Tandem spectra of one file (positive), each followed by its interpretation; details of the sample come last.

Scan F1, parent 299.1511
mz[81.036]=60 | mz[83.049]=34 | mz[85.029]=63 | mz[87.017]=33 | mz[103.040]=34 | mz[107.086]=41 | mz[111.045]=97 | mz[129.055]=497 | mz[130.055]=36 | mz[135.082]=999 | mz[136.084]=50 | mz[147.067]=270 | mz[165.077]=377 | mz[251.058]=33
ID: C15H23O6+; most likely C15H22O6 as [M+H]+. No structure assigned. (p = 0.93). Retention 2.1 min.
Chance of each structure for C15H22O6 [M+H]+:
  Cc1ccc(C2OCC(O)C(C(O)C(O)CO)O2)cc1C (0.17)
  Cc1ccc(C2OC(CO)C(O)C(C(O)CO)O2)cc1C (0.08)
  Cc1ccc(C2OCC(O)C(C(O)C(O)CO)O2)c(C)c1 (0.06)
  not listed (0.69)
Peak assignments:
  85.029: C4H5O2+
  107.086: C8H11+
  111.045: C6H7O2+
  129.055: C6H9O3+
  135.082: C9H11O+
  147.067: C6H11O4+
  165.077: C6H13O5+

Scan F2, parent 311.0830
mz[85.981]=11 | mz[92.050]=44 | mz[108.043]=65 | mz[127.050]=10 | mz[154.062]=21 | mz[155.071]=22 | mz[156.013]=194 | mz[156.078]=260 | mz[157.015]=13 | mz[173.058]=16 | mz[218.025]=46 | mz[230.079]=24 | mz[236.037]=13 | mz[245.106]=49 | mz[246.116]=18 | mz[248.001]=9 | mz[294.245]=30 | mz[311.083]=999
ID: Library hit: Sulfadimethoxine; C12H14N4O4S; [M+H]+; COc1cc(NS(=O)(=O)c2ccc(N)cc2)nc(OC)n1. The spectrum does not separate it from Sulfadoxine (COc1ncnc(NS(=O)(=O)c2ccc(N)cc2)c1OC). (Benzenoids > Benzene and substituted derivatives). Retention 2.4 min.
Peak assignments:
  92.050: C6H6N+
  127.050: C5H7N2O2+
  154.062: C6H8N3O2+
  155.071: C8H11O3+
  156.013: C6H6NO2S+
  156.078: C6H10N3O2+
  173.058: C6H9N2O4+
  218.025: C6H8N3O4S+ (C6H7N lost)
  245.106: C12H13N4O2+ (H2O2S lost)
  311.083: C12H15N4O4S+ precursor

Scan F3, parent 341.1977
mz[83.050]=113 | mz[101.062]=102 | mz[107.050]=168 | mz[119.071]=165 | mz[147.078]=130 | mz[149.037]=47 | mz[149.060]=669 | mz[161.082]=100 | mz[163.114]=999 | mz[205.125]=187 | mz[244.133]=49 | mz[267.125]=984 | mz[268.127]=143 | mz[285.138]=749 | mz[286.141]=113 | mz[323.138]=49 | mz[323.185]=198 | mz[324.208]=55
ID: C18H29O6+; most likely C18H28O6 as [M+H]+. No structure assigned. (p = 0.98). Retention 3.2 min.
Chance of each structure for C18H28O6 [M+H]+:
  CC(C)(C)c1cc(CCC(=O)OCC(CO)(CO)CO)ccc1O (in silico) (0.21)
  not listed (0.79)
Peak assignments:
  83.050: C5H7O+
  107.050: C7H7O+
  119.071: C5H11O3+
  149.060: C9H9O2+
  161.082: C7H13O4+
  163.114: C11H15O+
  205.125: C13H17O2+
  267.125: C14H19O5+ (C4H10O lost)
  323.185: C18H27O5+ (H2O lost)

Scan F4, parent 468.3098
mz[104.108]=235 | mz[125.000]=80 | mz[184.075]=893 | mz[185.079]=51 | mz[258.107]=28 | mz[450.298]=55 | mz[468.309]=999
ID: lysophosphatidylcholine; LPC 14:0; C22H46NO7P; [M+H]+. The spectrum gives chain length, not branching or attachment site. Retention 3.4 min.
Peak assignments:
  104.108: C5H14NO+
  125.000: C2H6O4P+
  184.075: C5H15NO4P+
  450.298: C22H45NO6P+ (H2O lost)
  468.309: C22H47NO7P+ precursor

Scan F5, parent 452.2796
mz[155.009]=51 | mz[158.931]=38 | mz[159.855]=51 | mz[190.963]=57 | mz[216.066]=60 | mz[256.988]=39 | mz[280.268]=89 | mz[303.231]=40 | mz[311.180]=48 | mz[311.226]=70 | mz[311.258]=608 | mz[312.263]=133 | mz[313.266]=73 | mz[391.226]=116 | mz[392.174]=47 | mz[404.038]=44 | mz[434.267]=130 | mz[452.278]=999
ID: Lipid: LPE 16:1 (C21H42NO7P, [M+H]+). The chain is known only by its carbons and double bonds. Retention 3.5 min.
Peak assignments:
  280.268: C18H34NO+
  303.231: C20H31O2+
  311.226: C18H31O4+
  311.258: C19H35O3+
  391.226: C19H36O6P+ (C2H7NO lost)
  434.267: C21H41NO6P+ (H2O lost)
  452.278: C21H43NO7P+ precursor

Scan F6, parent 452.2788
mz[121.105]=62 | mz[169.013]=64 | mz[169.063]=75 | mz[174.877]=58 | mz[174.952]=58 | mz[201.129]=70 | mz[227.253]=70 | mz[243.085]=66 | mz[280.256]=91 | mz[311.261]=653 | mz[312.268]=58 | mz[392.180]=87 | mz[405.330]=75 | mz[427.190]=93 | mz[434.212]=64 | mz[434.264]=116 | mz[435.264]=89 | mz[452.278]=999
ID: lysophosphatidylethanolamine; LPE 16:1; C21H42NO7P; [M+H]+. Double-bond position and branching are not determined. Retention 3.6 min.
Peak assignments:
  169.063: C5H14O4P+
  201.129: C14H17O+
  311.261: C19H35O3+
  452.278: C21H43NO7P+ precursor

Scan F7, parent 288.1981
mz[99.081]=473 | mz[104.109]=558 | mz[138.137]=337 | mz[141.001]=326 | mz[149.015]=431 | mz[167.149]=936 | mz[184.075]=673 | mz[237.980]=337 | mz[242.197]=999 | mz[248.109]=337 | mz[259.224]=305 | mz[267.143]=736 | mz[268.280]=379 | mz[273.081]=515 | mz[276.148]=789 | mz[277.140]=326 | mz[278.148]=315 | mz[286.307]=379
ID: Not annotated. Retention 3.6 min.

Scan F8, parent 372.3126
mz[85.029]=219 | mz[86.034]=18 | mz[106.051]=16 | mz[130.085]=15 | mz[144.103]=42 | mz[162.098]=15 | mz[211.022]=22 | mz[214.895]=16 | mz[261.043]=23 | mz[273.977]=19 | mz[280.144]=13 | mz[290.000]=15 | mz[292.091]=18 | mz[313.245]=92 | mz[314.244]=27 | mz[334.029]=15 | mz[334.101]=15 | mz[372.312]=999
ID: The ion is C21H42NO4+. Class: Fatty Acyls. (p = 0.99). Retention 3.7 min.
Peak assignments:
  85.029: C4H5O2+
  106.051: C3H8NO3+
  144.103: C7H14NO2+
  372.312: C21H42NO4+ precursor

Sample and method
Organism or sample type: Mus musculus
Acquired on: Bruker impact HD (Q-TOF)
Preparation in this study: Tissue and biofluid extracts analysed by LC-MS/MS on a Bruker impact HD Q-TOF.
Treatment: saline (vehicle control)
Material: fetal brain
Time: embryonic day 17.5
Data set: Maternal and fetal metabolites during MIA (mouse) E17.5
